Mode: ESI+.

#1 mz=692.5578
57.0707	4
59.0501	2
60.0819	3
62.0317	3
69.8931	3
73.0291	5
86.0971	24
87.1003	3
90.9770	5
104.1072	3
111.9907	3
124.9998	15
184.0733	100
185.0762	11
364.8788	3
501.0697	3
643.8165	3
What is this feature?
ether phosphatidylcholine; PC O-30:0; C38H78NO7P; [M+H]+. Sum composition; the individual chains are not resolved. Retention 18.4 min.

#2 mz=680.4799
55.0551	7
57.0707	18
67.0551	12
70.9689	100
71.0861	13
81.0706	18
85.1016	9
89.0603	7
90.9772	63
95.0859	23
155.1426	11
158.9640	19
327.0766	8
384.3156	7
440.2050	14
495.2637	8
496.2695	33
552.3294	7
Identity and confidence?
Composition C42H67NO4P+; not identified further. This ion alone may not settle the call. Retention 21.5 min.

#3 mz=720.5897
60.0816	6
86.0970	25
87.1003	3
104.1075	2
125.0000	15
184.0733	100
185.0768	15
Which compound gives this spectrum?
Level 3: PC O-32:0 | C40H82NO7P | [M+H]+. Retention 19.8 min.

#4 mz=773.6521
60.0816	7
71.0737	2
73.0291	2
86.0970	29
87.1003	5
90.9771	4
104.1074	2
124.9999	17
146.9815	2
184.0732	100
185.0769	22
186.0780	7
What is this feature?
Likely formula C44H89N2O6P ([M+H]+, ion C44H90N2O6P+). Likely class: Sphingolipids. Retention 20.5 min.

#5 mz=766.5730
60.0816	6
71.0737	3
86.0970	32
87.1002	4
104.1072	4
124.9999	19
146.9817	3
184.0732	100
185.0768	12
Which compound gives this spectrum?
Composition C44H81NO7P+; not identified further. Likely class: Glycerophospholipids. Retention 18.1 min.

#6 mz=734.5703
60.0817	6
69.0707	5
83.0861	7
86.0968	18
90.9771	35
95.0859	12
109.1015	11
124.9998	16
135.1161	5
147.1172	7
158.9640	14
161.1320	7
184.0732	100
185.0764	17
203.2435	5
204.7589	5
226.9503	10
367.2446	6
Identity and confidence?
Level 3: PC 32:0 | C40H80NO8P | [M+H]+. Sum composition; the individual chains are not resolved. Retention 21.5 min.

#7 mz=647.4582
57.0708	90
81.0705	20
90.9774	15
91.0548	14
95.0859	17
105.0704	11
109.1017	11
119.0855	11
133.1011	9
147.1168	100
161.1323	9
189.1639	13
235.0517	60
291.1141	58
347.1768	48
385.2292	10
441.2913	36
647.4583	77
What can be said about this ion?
Likely formula C42H63O3P ([M+H]+, ion C42H64O3P+). Likely class: Benzene and substituted derivatives. Retention 24.3 min.
Possible structures for C42H63O3P [M+H]+ (probability): Irgafos 168, CC(C)(C)c1ccc(OP(Oc2ccc(C(C)(C)C)cc2C(C)(C)C)Oc2ccc(C(C)(C)C)cc2C(C)(C)C)c(C(C)(C)C)c1, p=30% | tris(3,5-ditert-butylphenyl) phosphite, CC(C)(C)c1cc(OP(Oc2cc(C(C)(C)C)cc(C(C)(C)C)c2)Oc2cc(C(C)(C)C)cc(C(C)(C)C)c2)cc(C(C)(C)C)c1, p=7% | not listed, p=63%

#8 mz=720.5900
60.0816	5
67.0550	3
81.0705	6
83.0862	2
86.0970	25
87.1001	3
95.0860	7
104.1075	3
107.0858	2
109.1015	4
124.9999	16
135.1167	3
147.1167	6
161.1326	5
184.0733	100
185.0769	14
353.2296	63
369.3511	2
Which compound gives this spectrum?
ether phosphatidylcholine; PC O-32:0; C40H82NO7P; [M+H]+. Retention 20.4 min.

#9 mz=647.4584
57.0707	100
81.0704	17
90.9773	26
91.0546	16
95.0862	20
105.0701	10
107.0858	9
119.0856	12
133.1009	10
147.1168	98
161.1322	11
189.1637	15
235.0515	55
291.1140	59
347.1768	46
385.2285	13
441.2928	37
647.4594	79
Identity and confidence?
Likely formula C42H63O3P ([M+H]+, ion C42H64O3P+). Retention 25.0 min.
Possible structures for C42H63O3P [M+H]+ (probability): Irgafos 168, CC(C)(C)c1ccc(OP(Oc2ccc(C(C)(C)C)cc2C(C)(C)C)Oc2ccc(C(C)(C)C)cc2C(C)(C)C)c(C(C)(C)C)c1, p=30% | tris(3,5-ditert-butylphenyl) phosphite, CC(C)(C)c1cc(OP(Oc2cc(C(C)(C)C)cc(C(C)(C)C)c2)Oc2cc(C(C)(C)C)cc(C(C)(C)C)c2)cc(C(C)(C)C)c1, p=7% | not listed, p=63%

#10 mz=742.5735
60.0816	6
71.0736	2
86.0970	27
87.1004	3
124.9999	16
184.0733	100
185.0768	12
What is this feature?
[M+H]+ of PC O-34:3, C42H80NO7P (rule-based lipid annotation). Only the total of carbons and double bonds is known. Retention 18.3 min.

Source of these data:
Source given for the study: Homo sapiens
Acquired on: Q Exactive Plus
Project: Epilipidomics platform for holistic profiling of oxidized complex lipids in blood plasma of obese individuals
